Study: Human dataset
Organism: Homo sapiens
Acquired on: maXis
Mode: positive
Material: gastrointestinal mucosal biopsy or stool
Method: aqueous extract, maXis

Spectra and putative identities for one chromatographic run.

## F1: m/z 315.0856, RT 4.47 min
big peaks: 315.0853 [precursor]
mid-size peaks: 200.1073,256.0722 [C15H12O4+•]
small peaks: 149.0608,169.0665,182.0981,197.0575,231.0819,249.0917,253.0761,255.0652 [C15H11O4+ (C2H4O2 lost)],257.0735,258.0793,313.1910
What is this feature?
Composition C17H15O6+; not identified further.

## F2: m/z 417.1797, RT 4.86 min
big peaks: 107.0502,188.0699 [C11H10NO2+],294.1111 [C18H16NO3+]
mid-size peaks: 130.0657 [C9H8N+],146.0597 [C9H8NO+],234.0913 [C16H12NO+],234.1478
small peaks: 131.0678,174.1275 [C12H16N+],180.1027 [C10H14NO2+],189.0727,205.0962 [C11H13N2O2+],248.1058 [C17H14NO+],295.1183
Which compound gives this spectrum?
C25H25N2O4+; most likely C25H24N2O4 as [M+H]+. No structure assigned.

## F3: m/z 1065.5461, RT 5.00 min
big peaks: 163.0605 [C6H11O5+],255.2111 [C19H27+],273.2213 [C19H29O+],417.3353 [C27H45O3+]
mid-size peaks: 145.0503 [C6H9O4+],274.2242,325.1127 [C12H21O10+],418.3389,435.2729 [C25H39O6+],579.3867,903.4918 [C45H75O18+],1065.5464 [precursor]
small peaks: 256.2139,399.3244 [C27H43O2+]
Which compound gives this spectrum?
Composition C51H85O23+; not identified further. Likely class: Steroids and steroid derivatives.

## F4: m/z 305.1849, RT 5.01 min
big peaks: 180.1017 [C10H14NO2+]
mid-size peaks: 108.0820,124.0757 [C7H10NO+],138.0914 [C8H12NO+],166.0877,245.1649 [C15H21N2O+ (C2H4O2 lost)]
small peaks: 120.0820,121.0884 [C8H11N+•],122.0983,126.0905 [C7H12NO+],152.0710 [C8H10NO2+],162.0906 [C10H12NO+],181.1053,285.1578
Best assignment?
Composition C17H25N2O3+; not identified further.

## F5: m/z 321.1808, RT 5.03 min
big peaks: 108.0813 [C7H10N+],136.0756 [C8H10NO+],150.0916 [C9H12NO+],168.1023 [C9H14NO2+],194.1176 [C11H16NO2+]
mid-size peaks: 122.0965 [C8H12N+],126.0912 [C7H12NO+],134.0968 [C9H12N+],138.0920 [C8H12NO+],178.0862 [C10H12NO2+],180.1006,196.0967 [C10H14NO3+],233.1614,259.1799 [C16H23N2O+ (CH2O3 lost)]
Which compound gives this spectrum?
C17H25N2O4+; most likely C17H24N2O4 as [M+H]+. No structure assigned.

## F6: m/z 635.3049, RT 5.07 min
big peaks: 344.1715 [C16H26NO7+],510.2208 [C27H32N3O7+]
mid-size peaks: 343.1307,343.1643 [C19H23N2O4+],345.1751,469.2550 [C23H37N2O8+],511.2234,512.2347,635.3054 [precursor]
small peaks: 180.1017 [C10H14NO2+],468.2452 [C33H30N3+],470.2599 [C33H32N3+],492.2128 [C27H30N3O6+],576.3875
Best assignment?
C34H43N4O8+; most likely C34H42N4O8 as [M+H]+. No structure assigned.

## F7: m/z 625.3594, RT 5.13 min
big peaks: 468.2498 [C26H34N3O5+],593.3336 [C33H45N4O6+ (CH4O lost)]
mid-size peaks: 344.1730 [C19H24N2O4+•],469.2527,594.3356
small peaks: 301.1543 [C17H21N2O3+],329.1494 [C18H21N2O4+],343.1653 [C19H23N2O4+],345.1755,470.2560,595.3375,622.0297
Best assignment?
C34H49N4O7+; most likely C34H48N4O7 as [M+H]+. No structure assigned.

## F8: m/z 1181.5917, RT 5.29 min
big peaks: 273.2211 [C19H29O+],417.3356 [C27H45O3+],1181.5891 [precursor]
mid-size peaks: 129.0549 [C6H9O3+],147.0662,163.0611,255.2100 [C19H27+],273.0997,274.2235,309.1180 [C12H21O9+],418.3385,579.3895,595.3502,1019.5421 [C50H83O21+]
Identity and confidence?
Composition C56H93O26+; not identified further.

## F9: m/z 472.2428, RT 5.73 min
big peaks: 180.1019 [C10H14NO2+],287.1390 [C16H19N2O3+],329.1461
mid-size peaks: 269.1280 [C16H17N2O2+],288.1398,347.1595 [C18H23N2O5+],454.2301,455.2296,472.2424 [precursor]
small peaks: 126.0910 [C7H12NO+],227.1150 [C11H17NO4+•],345.1419,345.1777,412.2212 [C23H30N3O4+ (C2H4O2 lost)]
Which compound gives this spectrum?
C25H34N3O6+; most likely C25H33N3O6 as [M+H]+. No structure assigned.

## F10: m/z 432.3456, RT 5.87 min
big peaks: 414.3356 [C27H44NO2+ (H2O lost)],432.3448 [precursor]
mid-size peaks: 162.1278 [C11H16N+],273.2195 [C19H29O+],415.3389
small peaks: 112.0765 [C6H10NO+],140.1070 [C8H14NO+],161.1324 [C12H17+],163.1281,180.1012 [C10H14NO2+],207.1119,300.1243,396.3259 [C27H42NO+ (2 H2O lost)],416.3452
What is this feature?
C27H46NO3+; most likely C27H45NO3 as [M+H]+. No structure assigned.
Chance of each structure for C27H45NO3 [M+H]+: CC1CNC2C(C)C3C(CC4C5CCC6CC(O)CCC6(C)C5CCC43C)OC2(O)C1 (0.30) | CC1CNC2(CC1O)OC1CC3C4CCC5CC(O)CCC5(C)C4CCC3(C)C1C2C (0.06) | Peimine, CC1CCC2N(C1)CC1C3CC4C(CC(O)C5CC(O)CCC54C)C3CCC1C2(C)O (0.03) | something else (0.61)

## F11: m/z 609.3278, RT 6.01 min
big peaks: 180.1021 [C10H14NO2+]
mid-size peaks: 486.2593 [C26H36N3O6+]
small peaks: 287.1382 [C16H19N2O3+],303.1680,305.1846 [C17H25N2O3+],319.1643 [C17H23N2O4+],361.1747 [C19H25N2O5+]
What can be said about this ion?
C33H45N4O7+; most likely C33H44N4O7 as [M+H]+. No structure assigned.
Chance of each structure for C33H44N4O7 [M+H]+: CCC1=C(C)C(Cc2[nH]c(Cc3[nH]c(CC4NC(=O)C(C)=C4CCO)c(C)c3CCC(=O)O)c(CCC(=O)O)c2C)NC1=O (0.15) | something else (0.85)

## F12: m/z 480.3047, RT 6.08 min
big peaks: 184.0731 [C5H15NO4P+]
mid-size peaks: 104.1083,253.1390
small peaks: 124.9992 [C2H6O4P+],159.1154,168.1018 [C9H14NO2+],180.1028 [C10H14NO2+],185.0759,253.1887,277.0969,344.1752,382.3463,478.3067,480.3084
Annotation?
[M+H]+ of LPC 15:1, C23H46NO7P (rule-based lipid annotation). The chain is known only by its carbons and double bonds.

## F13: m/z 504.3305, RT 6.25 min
big peaks: 273.2206 [C19H29O+],444.3099 [C27H42NO4+ (C2H4O2 lost)]
mid-size peaks: 147.1160 [C11H15+],161.1323 [C12H17+],162.1147,165.0544 [C9H9O3+],179.0683,180.1012 [C10H14NO2+],210.1115 [C11H16NO3+],255.2088,274.2223,415.2804,445.3103,504.3252
Which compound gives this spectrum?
Composition C29H46NO6+; not identified further.

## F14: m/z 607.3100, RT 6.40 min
big peaks: 301.1535 [C17H21N2O3+]
mid-size peaks: 168.1019 [C9H14NO2+],180.1015 [C10H14NO2+],302.1576,484.2410
small peaks: 150.0914 [C9H12NO+],166.0882,287.1388 [C16H19N2O3+],293.1849 [C16H25N2O3+],303.1651 [C12H23N4O5+],317.1498 [C17H21N2O4+],343.1634 [C19H23N2O4+],480.1266,486.2562
What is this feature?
C33H43N4O7+; most likely C33H42N4O7 as [M+H]+. No structure assigned.
Chance of each structure for C33H42N4O7 [M+H]+: C=CC1=C(C)C(Cc2[nH]c(Cc3[nH]c(C=C4NC(=O)C(C)C4CC)c(C)c3CC(O)C(=O)O)c(CCC(=O)O)c2C)NC1=O (0.05) | C=CC1=C(C)C(Cc2[nH]c(Cc3[nH]c(C=C4NC(=O)C(C)C4CCO)c(C)c3CCC(=O)O)c(CCC(=O)O)c2C)NC1=O (0.04) | C=CC1=C(C)C(Cc2[nH]c(Cc3[nH]c(CC4NC(=O)C(C)=C4C(C)O)c(C)c3CCC(=O)O)c(CCC(=O)O)c2C)NC1=O (in silico) (0.03) | something else (0.88)

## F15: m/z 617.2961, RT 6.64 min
big peaks: 180.1018 [C10H14NO2+],311.1397 [C18H19N2O3+],430.2102
mid-size peaks: 146.0605 [C9H8NO+],164.0694 [C7H8N4O+•],168.1016 [C9H14NO2+],181.1059,265.1331 [C17H17N2O+],285.1609 [C17H21N2O2+],323.1393 [C19H19N2O3+],431.2137,540.0029,589.2937,599.2786
Identity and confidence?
C34H41N4O7+; most likely C34H40N4O7 as [M+H]+. No structure assigned.
Chance of each structure for C34H40N4O7 [M+H]+: C=CC1=C(C)C(Cc2[nH]c(C3c4[nH]c(Cc5[nH]c(C=O)c(C)c5CC)c(C)c4C(O)C3C(=O)O)c(CCC(=O)O)c2C)NC1=O (in silico) (0.11) | something else (0.89)

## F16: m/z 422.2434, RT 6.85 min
big peaks: 130.0658 [C9H8N+]
mid-size peaks: 168.1021 [C9H14NO2+],180.1017 [C10H14NO2+]
small peaks: 108.0811 [C7H10N+],131.0688,169.1048,181.1037,293.1847 [C16H25N2O3+]
What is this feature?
C25H32N3O3+; most likely C25H31N3O3 as [M+H]+. No structure assigned.

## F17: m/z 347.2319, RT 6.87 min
big peaks: 175.0862 [C10H11N2O+],347.2320 [precursor]
mid-size peaks: 149.0709 [C8H9N2O+],192.0648 [C10H10NO3+],218.0808 [C12H12NO3+],221.0919 [C11H13N2O3+],287.2103 [C18H27N2O+ (C2H4O2 lost)]
small peaks: 130.0665,158.0608 [C10H8NO+],159.0667,161.0714 [C9H9N2O+],244.2066 [C17H26N+],270.1841 [C18H24NO+ (C2H7NO2 lost)],330.2067 [C20H28NO3+ (NH3 lost)]
Best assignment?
C20H31N2O3+; most likely C20H30N2O3 as [M+H]+. No structure assigned.

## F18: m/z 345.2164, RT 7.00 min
big peaks: 285.1954 [C18H25N2O+ (C2H4O2 lost)]
mid-size peaks: 146.0602 [C9H8NO+],147.0561 [C8H7N2O+],162.0547 [C9H8NO2+],184.0747 [C12H10NO+],206.0674 [C10H10N2O3+•],219.0753 [C11H11N2O3+],284.2000 [C19H26NO+ (CH3NO2 lost)],286.1986,345.2156 [precursor]
small peaks: 161.0704 [C9H9N2O+],172.0388 [C10H6NO2+],187.0866 [C11H11N2O+],216.0650 [C12H10NO3+]
What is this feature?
Composition C20H29N2O3+; not identified further.

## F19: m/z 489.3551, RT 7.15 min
big peaks: 189.1641 [C14H21+],201.1631 [C15H21+],205.1580 [C14H21O+],407.3301 [C29H43O+ (CH6O4 lost)]
mid-size peaks: 145.1019 [C11H13+],147.1165 [C11H15+],159.1157,161.1338,177.1633 [C13H21+],180.1023,187.1465,219.1737 [C15H23O+],425.3406 [C29H45O2+ (CH2O2 + H2O lost)],430.3312
Best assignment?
Level 3: C30H48O5 | [M+H]+ | euscaphic acid or isomer | CC1CCC2(C(=O)O)CCC3(C)C(=CCC4C5(C)CC(O)C(O)C(C)(C)C5CCC43C)C2C1(C)O

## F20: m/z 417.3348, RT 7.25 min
big peaks: 130.0650,133.1008 [C10H13+],147.1174 [C11H15+],159.1177 [C12H15+],161.1318 [C12H17+],211.1467,215.1780,381.3139 [C27H41O+ (2 H2O lost)]
mid-size peaks: 109.1015 [C8H13+],145.0997,171.1169 [C13H15+],255.2091,273.2197 [C19H29O+],417.3361 [precursor]
What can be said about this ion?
Composition C27H45O3+; not identified further.

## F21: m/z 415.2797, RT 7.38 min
big peaks: 135.1168 [C10H15+],357.2769
mid-size peaks: 109.1009 [C8H13+],121.1023,133.1004 [C10H13+],145.1016 [C11H13+],147.1171 [C11H15+],149.1332 [C11H17+],159.1154,161.1326 [C12H17+],175.1469,215.1795 [C16H23+],247.1691 [C16H23O2+],415.2791 [precursor]
Annotation?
Level 3: C24H40O4 | [M+Na]+ | Deoxycholic acid or isomer | CC(CCC(=O)O)C1CCC2C3CCC4CC(O)CCC4(C)C3CC(O)C12C Could also be CC(CCC(=O)O)C1CCC2C3CCC4C(O)C(O)CCC4(C)C3CCC12C.

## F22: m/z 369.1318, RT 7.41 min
big peaks: 145.0288 [C9H5O2+],177.0546 [C10H9O3+]
mid-size peaks: 161.0602 [C10H9O2+],253.0861 [C16H13O3+],285.1122 [C17H17O4+ (C4H4O2 lost)]
small peaks: 117.0338 [C8H5O+],136.0533,137.0594 [C8H9O2+],146.0336,149.0591 [C9H9O2+],151.0751 [C9H11O2+],178.0576,225.0898 [C15H13O2+],286.1141
Best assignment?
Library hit: curcumin; C21H20O6; [M+H]+; COc1cc(C=CC(=O)CC(=O)C=Cc2ccc(O)c(OC)c2)ccc1O. Ambiguous: COc1cc(C=CC(=O)C=C(O)C=Cc2ccc(O)c(OC)c2)ccc1O fits too.

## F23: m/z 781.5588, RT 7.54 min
big peaks: 355.2619 [C24H35O2+],373.2726 [C24H37O3+]
mid-size peaks: 309.2576 [C23H33+],325.2514 [C23H33O+],337.2503,356.2654,371.2565 [C24H35O3+],374.2752,391.2826 [C24H39O4+]
small peaks: 310.2600,357.2751,372.2589,389.2685 [C24H37O4+],392.2857
Identity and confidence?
Composition C48H77O8+; not identified further. Likely class: Steroids and steroid derivatives.

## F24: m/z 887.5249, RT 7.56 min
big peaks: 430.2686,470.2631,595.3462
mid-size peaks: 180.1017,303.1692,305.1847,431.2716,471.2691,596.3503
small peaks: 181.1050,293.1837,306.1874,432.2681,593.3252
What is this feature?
No annotation.

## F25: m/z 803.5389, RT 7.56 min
big peaks: 413.2648 [C24H38NaO4+]
mid-size peaks: 411.2490 [C24H36NaO4+],414.2683
small peaks: 180.1020,412.2530,415.2702
Identity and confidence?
Composition C48H76NaO8+; not identified further.

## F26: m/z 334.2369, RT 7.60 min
big peaks: 334.2365 [precursor]
mid-size peaks: 123.0439 [C7H7O2+]
small peaks: 112.0762 [C6H10NO+],124.0479,131.0006,147.1210,149.0596 [C9H9O2+],154.1225 [C9H16NO+],159.1194,163.0755 [C10H11O2+],189.0984,224.1999 [C14H26NO+],225.2030,316.2279 [C20H30NO2+ (H2O lost)]
Best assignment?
Composition C20H32NO3+; not identified further.

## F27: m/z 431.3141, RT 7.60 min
big peaks: 143.0852 [C11H11+],157.1010 [C12H13+],159.1185,225.1620,269.1890 [C19H25O+],287.1958,395.2931 [C27H39O2+ (2 H2O lost)],396.2967,413.3027 [C27H41O3+ (H2O lost)]
mid-size peaks: 133.1016 [C10H13+],145.1021 [C11H13+],197.1352,251.1773,377.2827 [C27H37O+ (3 H2O lost)]
Identity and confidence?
Composition C27H43O4+; not identified further.

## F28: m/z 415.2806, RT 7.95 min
big peaks: 357.2778,415.2799 [precursor]
mid-size peaks: 133.1020 [C10H13+],147.1159 [C11H15+],215.1782,339.2704,358.2831,413.1519,413.2643
small peaks: 121.1013 [C9H13+],175.1485 [C13H19+],195.1364 [C10H20NaO2+],201.1609,275.1988 [C16H28NaO2+]
Annotation?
Composition C24H40NaO4+; not identified further.

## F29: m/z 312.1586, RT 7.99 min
big peaks: 141.0705 [C11H9+],169.0650 [C12H9O+],227.0703 [C14H11O3+ (C5H11N lost)]
mid-size peaks: 197.0603 [C13H9O2+],199.0753 [C13H11O2+]
small peaks: 103.0564,112.0748 [C6H10NO+],131.0492 [C9H7O+],142.0739,161.0598 [C10H9O2+],164.1078 [C10H14NO+],170.0684,228.0730,312.1605 [precursor]
Identity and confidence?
Composition C19H22NO3+; not identified further.

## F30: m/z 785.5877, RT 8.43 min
big peaks: 357.2769 [C24H37O2+]
mid-size peaks: 358.2804
small peaks: 195.1378 [C12H19O2+],215.1809,243.2091,275.1998 [C18H27O2+],321.2574 [C24H33+],339.2648,359.2815,375.2840
What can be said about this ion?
[2M+H]+ of ChenoDeoxyCholic acid (C24H40O4); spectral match. CC(CCC(=O)O)C1CCC2C3C(O)CC4CC(O)CCC4(C)C3CCC12C The spectrum does not separate it from CC(CCC(=O)O)C1CCC2C3CCC4CC(O)CC(O)C4(C)C3CCC12C.

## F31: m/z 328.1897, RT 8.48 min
big peaks: 131.0497 [C9H7O+]
mid-size peaks: 103.0554,161.0594 [C10H9O2+]
small peaks: 104.0585,121.0992,132.0525,135.0440 [C8H7O2+],152.1065 [C9H14NO+],157.0629,167.1303,197.0974,328.1877 [precursor]
Which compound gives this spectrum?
Composition C20H26NO3+; not identified further. Likely class: Benzodioxoles.

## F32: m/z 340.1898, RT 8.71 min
big peaks: 112.0766 [C6H10NO+],131.0493 [C9H7O+],161.0587,179.1298 [C11H17NO+•]
mid-size peaks: 103.0547 [C8H7+],138.0913 [C8H12NO+],164.1062 [C10H14NO+],340.1886 [precursor]
small peaks: 119.0847 [C9H11+],132.0537,139.0995,150.0911 [C9H12NO+],178.1217 [C11H16NO+],322.2690
Identity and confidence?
Composition C21H26NO3+; not identified further.

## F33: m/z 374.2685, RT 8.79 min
big peaks: 123.0447 [C7H7O2+]
mid-size peaks: 149.0600 [C9H9O2+],163.0748 [C10H11O2+],374.2676 [precursor]
small peaks: 107.0498 [C7H7O+],119.0854 [C9H11+],124.0483,135.1169 [C10H15+],147.1165 [C11H15+],149.0945,161.1314,201.1613,301.1764,357.2780
Best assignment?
Composition C23H36NO3+; not identified further.
